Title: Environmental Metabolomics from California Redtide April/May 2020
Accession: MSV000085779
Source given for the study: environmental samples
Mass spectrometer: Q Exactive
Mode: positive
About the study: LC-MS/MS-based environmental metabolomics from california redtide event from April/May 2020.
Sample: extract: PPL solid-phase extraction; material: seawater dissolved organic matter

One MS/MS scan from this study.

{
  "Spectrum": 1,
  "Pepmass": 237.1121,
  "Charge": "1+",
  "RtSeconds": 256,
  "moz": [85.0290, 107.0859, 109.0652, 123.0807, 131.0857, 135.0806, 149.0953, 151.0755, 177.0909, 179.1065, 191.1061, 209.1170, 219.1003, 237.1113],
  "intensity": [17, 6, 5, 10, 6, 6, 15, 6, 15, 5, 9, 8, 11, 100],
  "ion": ["C4H5O2+", "C8H11+", "C7H9O+", "", "C10H11+", "", "", "C9H11O2+ (C4H6O2 lost)", "C11H13O2+ (C2H4O2 lost)", "C11H15O2+ (C2H2O2 lost)", "", "C12H17O3+ (CO lost)", "", "C13H17O4+ (precursor)"]
}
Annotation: Ion formula C13H17O4+; adduct and structure open. Confidence 0.99.
